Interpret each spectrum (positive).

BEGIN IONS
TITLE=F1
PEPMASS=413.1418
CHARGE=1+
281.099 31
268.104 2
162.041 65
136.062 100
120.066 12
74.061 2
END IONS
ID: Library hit: N6-Threonylcarbamoyladenosine; C15H20N6O8; [M+H]+; c1(NC(=O)NC(C(=O)O)C(C)O)ncnc2c1ncn2C1OC(CO)C(O)C1O. tR 213 s.
Fragment ions: 281.099 = C10H13N6O4+ (*n1cnc2c(NC(=O)NC(C(=O)O)C(C)O)ncnc21); 162.041 = C6H4N5O+; 136.062 = C5H6N5+ protonated adenine; 120.066 = C4H10NO3+ (*NC(C(=O)O)C(C)O); 74.061 = C3H8NO+

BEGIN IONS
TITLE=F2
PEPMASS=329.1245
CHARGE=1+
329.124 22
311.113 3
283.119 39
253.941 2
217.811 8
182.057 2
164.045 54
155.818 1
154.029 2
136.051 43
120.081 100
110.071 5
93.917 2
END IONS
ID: Best ion formula, uncertain: C16H17N4O4+. Likely class: Carboxylic acids and derivatives. (p = 0.73). tR 222 s.
Fragment ions: 329.124 = C16H17N4O4+ (precursor); 283.119 = C15H15N4O2+ (CH2O2 lost); 164.045 = C7H6N3O2+; 136.051 = C6H6N3O+; 120.081 = C8H10N+; 110.071 = C5H8N3+

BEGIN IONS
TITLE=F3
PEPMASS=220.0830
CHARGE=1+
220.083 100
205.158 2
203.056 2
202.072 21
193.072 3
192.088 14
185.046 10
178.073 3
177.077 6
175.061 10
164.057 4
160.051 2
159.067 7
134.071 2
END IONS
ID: [M+H]+ of C9H9N5O2; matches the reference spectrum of CCC(=O)c1cnc2[nH]c(N)nc(=O)c2n1. tR 224 s.
Fragment ions: 220.083 = C9H10N5O2+ (precursor); 203.056 = C9H7N4O2+ (NH3 lost); 202.072 = C9H8N5O+ (H2O lost); 193.072 = C8H9N4O2+ (HCN lost); 192.088 = C8H10N5O+ (CO lost); 185.046 = C9H5N4O+ (H2O + NH3 lost); 178.073 = C7H8N5O+ (C2H2O lost); 177.077 = C8H9N4O+ (HNCO lost); 175.061 = C8H7N4O+ (CH3NO lost); 164.057 = C6H6N5O+ (*c1cnc2[nH]c(N)nc(=O)c2n1); 160.051 = C8H6N3O+ (CH4N2O lost); 159.067 = C8H7N4+ (CH3NO2 lost); 134.071 = C7H8N3+ (C2H2N2O2 lost)

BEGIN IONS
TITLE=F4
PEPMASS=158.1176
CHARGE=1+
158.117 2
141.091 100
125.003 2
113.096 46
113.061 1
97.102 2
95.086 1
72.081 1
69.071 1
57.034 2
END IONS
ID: Ion formula C8H16NO2+; adduct and structure open. (p = 0.99). tR 265 s.
Fragment ions: 158.117 = C8H16NO2+ (precursor); 141.091 = C8H13O2+ (NH3 lost); 113.096 = C7H13O+ (CH3NO lost)

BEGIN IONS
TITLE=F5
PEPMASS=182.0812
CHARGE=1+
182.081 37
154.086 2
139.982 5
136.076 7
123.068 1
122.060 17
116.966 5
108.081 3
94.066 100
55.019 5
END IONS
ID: Ion C9H12NO3+, likely [M+H]+ of C9H11NO3; structure open. (p = 0.91). tR 297 s.
Fragment ions: 182.081 = C9H12NO3+ (precursor); 136.076 = C8H10NO+ (CH2O2 lost); 122.060 = C7H8NO+ (C2H4O2 lost); 94.066 = C6H8N+ (C3H4O3 lost); 55.019 = C3H3O+
Ranked candidates for C9H11NO3 [M+H]+: 0.14 3-(5-formyl-4-methyl-1H-pyrrol-3-yl)propanoic acid, Cc1c(CCC(=O)O)c[nH]c1C=O; 0.14 3-(2-formyl-4-methyl-1H-pyrrol-3-yl)propanoic acid, Cc1c[nH]c(C=O)c1CCC(=O)O; 0.72 something else

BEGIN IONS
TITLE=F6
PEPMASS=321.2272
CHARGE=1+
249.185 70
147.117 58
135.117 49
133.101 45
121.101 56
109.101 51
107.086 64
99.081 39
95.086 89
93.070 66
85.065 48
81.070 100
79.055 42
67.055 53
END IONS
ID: Ion C16H33O6+, likely [M+H]+ of C16H32O6; structure open. (p = 0.94). tR 301 s.
Fragment ions: 249.185 = C16H25O2+ (H8O4 lost); 147.117 = C11H15+; 135.117 = C10H15+; 133.101 = C10H13+; 121.101 = C9H13+; 109.101 = C8H13+; 107.086 = C8H11+; 99.081 = C6H11O+; 95.086 = C7H11+; 93.070 = C7H9+; 85.065 = C5H9O+; 81.070 = C6H9+; 79.055 = C6H7+; 67.055 = C5H7+

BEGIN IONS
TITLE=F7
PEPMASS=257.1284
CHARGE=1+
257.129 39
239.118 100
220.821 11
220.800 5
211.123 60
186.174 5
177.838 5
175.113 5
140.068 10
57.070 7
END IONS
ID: Ion formula C15H17N2O2+; adduct and structure open. (p = 0.97). tR 305 s.
Fragment ions: 257.129 = C15H17N2O2+ (precursor); 239.118 = C15H15N2O+ (H2O lost); 211.123 = C14H15N2+ (CH2O2 lost); 57.070 = C4H9+

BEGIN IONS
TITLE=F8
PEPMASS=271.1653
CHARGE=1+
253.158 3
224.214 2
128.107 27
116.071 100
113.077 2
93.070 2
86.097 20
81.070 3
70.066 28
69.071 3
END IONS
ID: Ion C13H23N2O4+, likely [M+H]+ of C13H22N2O4; structure open. Likely class: Carboxylic acids and derivatives. (p = 0.99). tR 309 s.
Fragment ions: 128.107 = C7H14NO+; 116.071 = C5H10NO2+; 86.097 = C5H12N+; 70.066 = C4H8N+
Ranked candidates for C13H22N2O4 [M+H]+: 0.10 CC(=O)NC(CC(C)C)C(=O)N1CCCC1C(=O)O; 0.07 CCC(C)C(NC(C)=O)C(=O)N1CCCC1C(=O)O (in silico); 0.83 something else

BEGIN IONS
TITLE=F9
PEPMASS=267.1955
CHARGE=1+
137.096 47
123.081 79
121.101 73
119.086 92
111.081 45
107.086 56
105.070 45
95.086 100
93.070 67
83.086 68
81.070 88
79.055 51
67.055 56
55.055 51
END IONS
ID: Ion formula C16H27O3+; adduct and structure open. (p = 1.00). tR 310 s.
Fragment ions: 137.096 = C9H13O+; 123.081 = C8H11O+; 121.101 = C9H13+; 119.086 = C9H11+; 111.081 = C7H11O+; 107.086 = C8H11+; 105.070 = C8H9+; 95.086 = C7H11+; 93.070 = C7H9+; 83.086 = C6H11+; 81.070 = C6H9+; 79.055 = C6H7+; 67.055 = C5H7+; 55.055 = C4H7+

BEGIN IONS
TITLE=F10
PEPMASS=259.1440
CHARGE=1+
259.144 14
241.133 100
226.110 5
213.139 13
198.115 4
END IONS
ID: Ion C15H19N2O2+, likely [M+H]+ of C15H18N2O2; structure open. (p = 0.92). tR 312 s.
Fragment ions: 259.144 = C15H19N2O2+ (precursor); 241.133 = C15H17N2O+ (H2O lost); 213.139 = C14H17N2+ (CH2O2 lost)

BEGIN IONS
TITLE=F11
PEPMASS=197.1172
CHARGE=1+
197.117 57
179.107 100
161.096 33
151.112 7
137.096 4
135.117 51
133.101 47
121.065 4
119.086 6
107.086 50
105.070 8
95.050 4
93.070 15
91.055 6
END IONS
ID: C11H16O3, seen as [M+H]+. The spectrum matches Loliolide, CC1(C)CC(O)CC2(C)OC(=O)C=C12 (MSI level 2). tR 315 s.
Fragment ions: 197.117 = C11H17O3+ (precursor); 179.107 = C11H15O2+ (H2O lost); 161.096 = C11H13O+ (2 H2O lost); 151.112 = C10H15O+ (CH2O2 lost); 137.096 = C9H13O+ (C2H4O2 lost); 135.117 = C10H15+ (CH2O3 lost); 133.101 = C10H13+ (CH2O2 + H2O lost); 121.065 = C8H9O+ (C3H8O2 lost); 119.086 = C9H11+ (C2H6O3 lost); 107.086 = C8H11+ (C3H6O3 lost); 105.070 = C8H9+ (C3H8O3 lost); 95.050 = C6H7O+; 93.070 = C7H9+; 91.055 = C7H7+

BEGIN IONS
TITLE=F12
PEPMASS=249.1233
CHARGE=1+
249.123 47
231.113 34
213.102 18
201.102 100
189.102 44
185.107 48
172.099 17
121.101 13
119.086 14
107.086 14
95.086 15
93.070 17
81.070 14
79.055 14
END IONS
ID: Best ion formula, uncertain: C13H17N2O3+. (p = 0.80). tR 315 s.
Fragment ions: 249.123 = C13H17N2O3+ (precursor); 231.113 = C13H15N2O2+ (H2O lost); 213.102 = C13H13N2O+ (2 H2O lost); 201.102 = C12H13N2O+ (CH4O2 lost); 189.102 = C11H13N2O+ (C2H4O2 lost); 185.107 = C12H13N2+ (CH2O2 + H2O lost); 172.099 = C11H12N2+•; 121.101 = C9H13+; 119.086 = C9H11+; 107.086 = C8H11+; 95.086 = C7H11+; 93.070 = C7H9+; 81.070 = C6H9+; 79.055 = C6H7+

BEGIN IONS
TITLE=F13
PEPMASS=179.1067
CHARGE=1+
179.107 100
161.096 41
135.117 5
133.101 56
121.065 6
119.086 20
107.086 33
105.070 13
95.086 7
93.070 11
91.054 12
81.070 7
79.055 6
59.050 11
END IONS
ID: Ion formula C11H15O2+; adduct and structure open. (p = 1.00). tR 316 s.
Fragment ions: 179.107 = C11H15O2+ (precursor); 161.096 = C11H13O+ (H2O lost); 135.117 = C10H15+ (CO2 lost); 133.101 = C10H13+ (CH2O2 lost); 121.065 = C8H9O+ (C3H6O lost); 119.086 = C9H11+ (C2H4O2 lost); 107.086 = C8H11+ (C3H4O2 lost); 105.070 = C8H9+ (C3H6O2 lost); 95.086 = C7H11+ (C4H4O2 lost); 93.070 = C7H9+ (C4H6O2 lost); 91.054 = C7H7+ (C4H8O2 lost); 81.070 = C6H9+ (C5H6O2 lost); 79.055 = C6H7+; 59.050 = C3H7O+

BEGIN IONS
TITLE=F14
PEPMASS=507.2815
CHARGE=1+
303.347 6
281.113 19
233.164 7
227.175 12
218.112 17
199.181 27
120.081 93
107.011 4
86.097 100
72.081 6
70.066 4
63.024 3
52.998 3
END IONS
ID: Ion C25H39N4O7+, likely [M+H]+ of C25H38N4O7; structure open. (p = 0.96). tR 317 s.
Fragment ions: 233.164 = C14H21N2O+; 199.181 = C11H23N2O+; 120.081 = C8H10N+; 86.097 = C5H12N+; 72.081 = C4H10N+; 70.066 = C4H8N+

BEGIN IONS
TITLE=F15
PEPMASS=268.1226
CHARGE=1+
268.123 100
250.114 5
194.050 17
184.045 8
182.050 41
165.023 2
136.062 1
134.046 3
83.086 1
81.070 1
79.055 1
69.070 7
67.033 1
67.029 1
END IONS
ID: Ion C11H18N5OS+, likely [M+H]+ of C11H17N5OS; structure open. (p = 0.98). tR 317 s.
Fragment ions: 268.123 = C11H18N5OS+ (precursor); 194.050 = C7H8N5S+ (C4H10O lost); 182.050 = C6H8N5S+ (C5H10O lost); 165.023 = C6H5N4S+; 134.046 = C5H4N5+; 69.070 = C5H9+

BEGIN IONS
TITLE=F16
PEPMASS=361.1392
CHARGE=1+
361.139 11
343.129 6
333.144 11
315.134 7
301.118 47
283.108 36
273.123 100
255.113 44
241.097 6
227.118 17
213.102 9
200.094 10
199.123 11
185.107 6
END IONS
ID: Ion C18H21N2O6+, likely [M+H]+ of C18H20N2O6; structure open. (p = 0.96). tR 318 s.
Fragment ions: 361.139 = C18H21N2O6+ (precursor); 343.129 = C18H19N2O5+ (H2O lost); 301.118 = C16H17N2O4+ (C2H4O2 lost); 283.108 = C16H15N2O3+ (C2H6O3 lost); 273.123 = C15H17N2O3+ (C3H4O3 lost); 255.113 = C15H15N2O2+; 241.097 = C14H13N2O2+; 227.118 = C14H15N2O+; 213.102 = C13H13N2O+; 200.094 = C12H12N2O+•; 199.123 = C13H15N2+; 185.107 = C12H13N2+
Ranked candidates for C18H20N2O6 [M+H]+: 0.09 CC1=C(CCC(=O)O)C(=Cc2[nH]c(C=O)c(C)c2CCC(=O)O)NC1=O (in silico); 0.03 Cc1c(-c2[nH]c(C=O)c(CCC(=O)O)c2C)[nH]c(C=O)c1CCC(=O)O (in silico); 0.03 Cc1c(C=O)[nH]c(-c2[nH]c(C=O)c(C)c2CCC(=O)O)c1CCC(=O)O (in silico); 0.85 something else

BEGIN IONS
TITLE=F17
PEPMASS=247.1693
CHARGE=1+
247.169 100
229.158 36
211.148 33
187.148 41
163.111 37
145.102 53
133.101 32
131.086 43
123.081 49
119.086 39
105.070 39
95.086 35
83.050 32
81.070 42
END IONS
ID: Ion formula C16H23O2+; adduct and structure open. (p = 1.00). tR 322 s.
Fragment ions: 247.169 = C16H23O2+ (precursor); 229.158 = C16H21O+ (H2O lost); 211.148 = C16H19+ (2 H2O lost); 187.148 = C14H19+ (C2H4O2 lost); 163.111 = C11H15O+ (C5H8O lost); 145.102 = C11H13+; 133.101 = C10H13+; 131.086 = C10H11+; 123.081 = C8H11O+; 119.086 = C9H11+; 105.070 = C8H9+; 95.086 = C7H11+; 83.050 = C5H7O+; 81.070 = C6H9+

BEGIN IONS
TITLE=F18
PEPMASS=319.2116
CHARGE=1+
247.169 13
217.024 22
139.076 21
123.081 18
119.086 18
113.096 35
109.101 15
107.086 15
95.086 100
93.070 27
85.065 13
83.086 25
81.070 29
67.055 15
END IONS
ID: Ion C16H31O6+, likely [M+H]+ of C16H30O6; structure open. (p = 0.98). tR 324 s.
Fragment ions: 247.169 = C16H23O2+ (H8O4 lost); 139.076 = C8H11O2+; 123.081 = C8H11O+; 119.086 = C9H11+; 113.096 = C7H13O+; 109.101 = C8H13+; 107.086 = C8H11+; 95.086 = C7H11+; 93.070 = C7H9+; 85.065 = C5H9O+; 83.086 = C6H11+; 81.070 = C6H9+; 67.055 = C5H7+

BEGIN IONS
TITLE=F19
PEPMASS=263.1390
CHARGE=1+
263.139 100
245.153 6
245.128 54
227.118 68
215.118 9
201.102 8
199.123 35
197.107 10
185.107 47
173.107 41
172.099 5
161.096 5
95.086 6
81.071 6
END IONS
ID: Ion formula C14H19N2O3+; adduct and structure open. (p = 1.00). tR 336 s.
Fragment ions: 263.139 = C14H19N2O3+ (precursor); 245.128 = C14H17N2O2+ (H2O lost); 227.118 = C14H15N2O+ (2 H2O lost); 215.118 = C13H15N2O+ (CH4O2 lost); 201.102 = C12H13N2O+ (C2H6O2 lost); 199.123 = C13H15N2+ (CH2O2 + H2O lost); 197.107 = C13H13N2+ (CH6O3 lost); 185.107 = C12H13N2+ (C2H6O3 lost); 173.107 = C11H13N2+ (C3H6O3 lost); 161.096 = C11H13O+; 95.086 = C7H11+; 81.071 = C6H9+

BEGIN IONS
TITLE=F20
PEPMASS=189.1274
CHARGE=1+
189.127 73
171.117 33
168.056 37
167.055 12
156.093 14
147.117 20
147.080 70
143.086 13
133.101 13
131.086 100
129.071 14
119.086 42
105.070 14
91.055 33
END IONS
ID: Ion formula C13H17O+; adduct and structure open. (p = 1.00). tR 338 s.
Fragment ions: 189.127 = C13H17O+ (precursor); 171.117 = C13H15+ (H2O lost); 156.093 = C12H12+•; 147.117 = C11H15+ (C2H2O lost); 147.080 = C10H11O+ (C3H6 lost); 143.086 = C11H11+ (C2H6O lost); 133.101 = C10H13+ (C3H4O lost); 131.086 = C10H11+ (C3H6O lost); 129.071 = C10H9+ (C3H8O lost); 119.086 = C9H11+ (C4H6O lost); 105.070 = C8H9+ (C5H8O lost); 91.055 = C7H7+ (C6H10O lost)

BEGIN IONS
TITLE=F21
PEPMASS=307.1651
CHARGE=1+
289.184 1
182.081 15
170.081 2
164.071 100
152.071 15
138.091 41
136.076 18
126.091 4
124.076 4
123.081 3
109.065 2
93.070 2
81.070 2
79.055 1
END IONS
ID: Ion formula C16H23N2O4+; adduct and structure open. (p = 0.99). tR 340 s.
Fragment ions: 182.081 = C9H12NO3+; 164.071 = C9H10NO2+; 152.071 = C8H10NO2+; 138.091 = C8H12NO+; 136.076 = C8H10NO+

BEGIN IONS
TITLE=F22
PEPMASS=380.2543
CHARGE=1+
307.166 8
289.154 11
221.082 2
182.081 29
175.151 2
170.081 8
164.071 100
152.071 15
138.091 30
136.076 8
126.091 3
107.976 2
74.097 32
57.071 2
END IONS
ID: Best ion formula, uncertain: C20H34N3O4+. (p = 0.52). tR 342 s.
Fragment ions: 307.166 = C16H23N2O4+ (C4H11N lost); 182.081 = C9H12NO3+; 170.081 = C8H12NO3+; 164.071 = C9H10NO2+; 152.071 = C8H10NO2+; 138.091 = C8H12NO+; 136.076 = C8H10NO+; 74.097 = C4H12N+
Ranked candidates for C20H33N3O4 [M+H]+: 0.22 Celiprolol, CCN(CC)C(=O)Nc1ccc(OCC(O)CNC(C)(C)C)c(C(C)=O)c1; 0.78 something else

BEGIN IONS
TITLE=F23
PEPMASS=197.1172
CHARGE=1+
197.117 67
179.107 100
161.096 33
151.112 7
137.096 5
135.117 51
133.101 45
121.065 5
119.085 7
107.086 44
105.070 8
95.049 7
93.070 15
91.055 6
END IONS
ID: Loliolide, C11H16O3, [M+H]+, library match (level 2). SMILES CC1(C)CC(O)CC2(C)OC(=O)C=C12. tR 342 s.
Fragment ions: 197.117 = C11H17O3+ (precursor); 179.107 = C11H15O2+ (H2O lost); 161.096 = C11H13O+ (2 H2O lost); 151.112 = C10H15O+ (CH2O2 lost); 137.096 = C9H13O+ (C2H4O2 lost); 135.117 = C10H15+ (CH2O3 lost); 133.101 = C10H13+ (CH2O2 + H2O lost); 121.065 = C8H9O+ (C3H8O2 lost); 119.085 = C9H11+ (C2H6O3 lost); 107.086 = C8H11+ (C3H6O3 lost); 105.070 = C8H9+ (C3H8O3 lost); 95.049 = C6H7O+; 93.070 = C7H9+; 91.055 = C7H7+

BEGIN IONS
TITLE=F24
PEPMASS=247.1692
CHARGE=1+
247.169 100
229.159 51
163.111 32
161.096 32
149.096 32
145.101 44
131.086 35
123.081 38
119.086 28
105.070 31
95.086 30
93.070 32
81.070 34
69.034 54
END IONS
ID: Ion formula C16H23O2+; adduct and structure open. (p = 1.00). tR 344 s.
Fragment ions: 247.169 = C16H23O2+ (precursor); 229.159 = C16H21O+ (H2O lost); 163.111 = C11H15O+ (C5H8O lost); 161.096 = C11H13O+ (C5H10O lost); 149.096 = C10H13O+ (C6H10O lost); 145.101 = C11H13+; 131.086 = C10H11+; 123.081 = C8H11O+; 119.086 = C9H11+; 105.070 = C8H9+; 95.086 = C7H11+; 93.070 = C7H9+; 81.070 = C6H9+; 69.034 = C4H5O+

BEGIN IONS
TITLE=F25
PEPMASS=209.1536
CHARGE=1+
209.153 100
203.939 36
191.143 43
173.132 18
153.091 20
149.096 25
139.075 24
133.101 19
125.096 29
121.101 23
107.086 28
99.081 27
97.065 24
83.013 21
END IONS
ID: Ion formula C13H21O2+; adduct and structure open. (p = 1.00). tR 345 s.
Fragment ions: 209.153 = C13H21O2+ (precursor); 191.143 = C13H19O+ (H2O lost); 173.132 = C13H17+ (2 H2O lost); 153.091 = C9H13O2+ (C4H8 lost); 149.096 = C10H13O+ (C3H8O lost); 139.075 = C8H11O2+ (C5H10 lost); 133.101 = C10H13+ (C3H8O2 lost); 125.096 = C8H13O+ (C5H8O lost); 121.101 = C9H13+ (C4H8O2 lost); 107.086 = C8H11+; 99.081 = C6H11O+; 97.065 = C6H9O+; 83.013 = C4H3O2+
Ranked candidates for C13H20O2 [M+H]+: 0.19 CC(=O)C=CC12OC1(C)CCCC2(C)C; 0.03 Theaspirone, CC1=CC(=O)CC(C)(C)C12CCC(C)O2; 0.78 something else

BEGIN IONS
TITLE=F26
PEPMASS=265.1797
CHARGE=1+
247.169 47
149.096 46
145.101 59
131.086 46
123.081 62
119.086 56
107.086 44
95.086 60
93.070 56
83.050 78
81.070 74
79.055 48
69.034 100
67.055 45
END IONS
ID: Ion formula C16H25O3+; adduct and structure open. (p = 1.00). tR 346 s.
Fragment ions: 247.169 = C16H23O2+ (H2O lost); 149.096 = C10H13O+; 145.101 = C11H13+; 131.086 = C10H11+; 123.081 = C8H11O+; 119.086 = C9H11+; 107.086 = C8H11+; 95.086 = C7H11+; 93.070 = C7H9+; 83.050 = C5H7O+; 81.070 = C6H9+; 79.055 = C6H7+; 69.034 = C4H5O+; 67.055 = C5H7+

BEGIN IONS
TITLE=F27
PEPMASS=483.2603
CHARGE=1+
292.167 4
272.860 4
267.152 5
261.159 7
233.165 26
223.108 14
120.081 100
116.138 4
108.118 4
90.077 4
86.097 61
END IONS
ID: Ion C26H35N4O5+, likely [M+H]+ of C26H34N4O5; structure open. (p = 0.98). tR 351 s.
Fragment ions: 233.165 = C14H21N2O+; 223.108 = C11H15N2O3+; 120.081 = C8H10N+; 86.097 = C5H12N+
Ranked candidates for C26H34N4O5 [M+H]+: 0.12 CC(C)CC(N)C(=O)NC(Cc1ccccc1)C(=O)NCC(=O)NC(Cc1ccccc1)C(=O)O (in silico); 0.03 CC(C)CC(NC(=O)C(N)Cc1ccccc1)C(=O)NCC(=O)NC(Cc1ccccc1)C(=O)O (in silico); 0.85 something else

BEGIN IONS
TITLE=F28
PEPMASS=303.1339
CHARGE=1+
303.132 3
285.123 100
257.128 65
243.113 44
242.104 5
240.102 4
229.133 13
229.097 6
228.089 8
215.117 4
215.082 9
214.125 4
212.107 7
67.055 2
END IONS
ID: Ion formula C16H19N2O4+; adduct and structure open. (p = 1.00). tR 357 s.
Fragment ions: 303.132 = C16H19N2O4+ (precursor); 285.123 = C16H17N2O3+ (H2O lost); 257.128 = C15H17N2O2+ (CH2O2 lost); 243.113 = C14H15N2O2+ (C2H4O2 lost); 229.133 = C14H17N2O+ (C2H2O3 lost); 229.097 = C13H13N2O2+ (C3H6O2 lost); 215.082 = C12H11N2O2+ (C4H8O2 lost); 212.107 = C14H14NO+ (C2H5NO3 lost)

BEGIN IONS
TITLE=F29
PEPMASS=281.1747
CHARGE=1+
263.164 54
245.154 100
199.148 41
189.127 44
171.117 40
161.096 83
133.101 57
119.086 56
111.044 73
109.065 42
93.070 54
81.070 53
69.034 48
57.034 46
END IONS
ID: Ion formula C16H25O4+; adduct and structure open. (p = 1.00). tR 358 s.
Fragment ions: 263.164 = C16H23O3+ (H2O lost); 245.154 = C16H21O2+ (2 H2O lost); 199.148 = C15H19+ (CH6O4 lost); 189.127 = C13H17O+ (C3H8O3 lost); 171.117 = C13H15+; 161.096 = C11H13O+; 133.101 = C10H13+; 119.086 = C9H11+; 111.044 = C6H7O2+; 109.065 = C7H9O+; 93.070 = C7H9+; 81.070 = C6H9+; 69.034 = C4H5O+; 57.034 = C3H5O+

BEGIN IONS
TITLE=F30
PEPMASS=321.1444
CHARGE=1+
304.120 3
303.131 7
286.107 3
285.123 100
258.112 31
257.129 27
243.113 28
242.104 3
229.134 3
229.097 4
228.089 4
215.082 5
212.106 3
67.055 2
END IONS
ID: Ion C16H21N2O5+, likely [M+H]+ of C16H20N2O5; structure open. (p = 0.89). tR 358 s.
Fragment ions: 285.123 = C16H17N2O3+ (2 H2O lost); 258.112 = C15H16NO3+ (CH5NO2 lost); 257.129 = C15H17N2O2+ (CH2O2 + H2O lost); 243.113 = C14H15N2O2+ (C2H6O3 lost); 229.097 = C13H13N2O2+ (C3H8O3 lost); 215.082 = C12H11N2O2+

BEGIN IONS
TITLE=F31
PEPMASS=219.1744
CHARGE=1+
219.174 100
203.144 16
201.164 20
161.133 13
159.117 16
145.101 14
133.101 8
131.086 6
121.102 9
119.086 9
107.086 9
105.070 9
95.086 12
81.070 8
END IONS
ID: Ion formula C15H23O+; adduct and structure open. (p = 1.00). tR 359 s.
Fragment ions: 219.174 = C15H23O+ (precursor); 203.144 = C14H19O+ (CH4 lost); 201.164 = C15H21+ (H2O lost); 161.133 = C12H17+ (C3H6O lost); 159.117 = C12H15+ (C3H8O lost); 145.101 = C11H13+ (C4H10O lost); 133.101 = C10H13+ (C5H10O lost); 131.086 = C10H11+ (C5H12O lost); 121.102 = C9H13+ (C6H10O lost); 119.086 = C9H11+; 107.086 = C8H11+; 105.070 = C8H9+; 95.086 = C7H11+; 81.070 = C6H9+

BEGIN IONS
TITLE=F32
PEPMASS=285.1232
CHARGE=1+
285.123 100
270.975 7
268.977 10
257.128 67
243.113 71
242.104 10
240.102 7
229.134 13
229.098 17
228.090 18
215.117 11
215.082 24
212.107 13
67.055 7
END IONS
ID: Ion formula C16H17N2O3+; adduct and structure open. (p = 0.99) May be an in-source fragment of F28. tR 361 s.
Fragment ions: 285.123 = C16H17N2O3+ (precursor); 257.128 = C15H17N2O2+ (CO lost); 243.113 = C14H15N2O2+ (C2H2O lost); 240.102 = C15H14NO2+ (CH3NO lost); 229.134 = C14H17N2O+ (C2O2 lost); 229.098 = C13H13N2O2+ (C3H4O lost); 228.090 = C13H12N2O2+•; 215.082 = C12H11N2O2+ (C4H6O lost); 212.107 = C14H14NO+ (C2H3NO2 lost); 67.055 = C5H7+

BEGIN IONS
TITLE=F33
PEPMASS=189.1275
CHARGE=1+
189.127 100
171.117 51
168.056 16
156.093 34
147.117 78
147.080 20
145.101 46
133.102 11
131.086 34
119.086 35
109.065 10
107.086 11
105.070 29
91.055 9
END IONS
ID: Ion formula C13H17O+; adduct and structure open. (p = 1.00) Possibly an in-source product of F29. tR 362 s.
Fragment ions: 189.127 = C13H17O+ (precursor); 171.117 = C13H15+ (H2O lost); 156.093 = C12H12+•; 147.117 = C11H15+ (C2H2O lost); 147.080 = C10H11O+ (C3H6 lost); 145.101 = C11H13+ (C2H4O lost); 133.102 = C10H13+ (C3H4O lost); 131.086 = C10H11+ (C3H6O lost); 119.086 = C9H11+ (C4H6O lost); 109.065 = C7H9O+ (C6H8 lost); 107.086 = C8H11+ (C5H6O lost); 105.070 = C8H9+ (C5H8O lost); 91.055 = C7H7+ (C6H10O lost)

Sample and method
Organism: Nostoc sp. PCC 7120
MS platform: Q Exactive HF
Study design: A panel of cyanobacterial strains was grown and sampled as culture supernatant (solid-phase extracted) and as cell pellet extract for non-targeted LC-MS/MS metabolomics. The study supports a native metabolomics screen for chymotrypsin-binding protease inhibitors. Blanks, a medium control and a QC are included.
Method: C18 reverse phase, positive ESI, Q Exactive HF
Material: culture supernatant (SPE)
Extract: solid-phase extraction of supernatant
Dataset: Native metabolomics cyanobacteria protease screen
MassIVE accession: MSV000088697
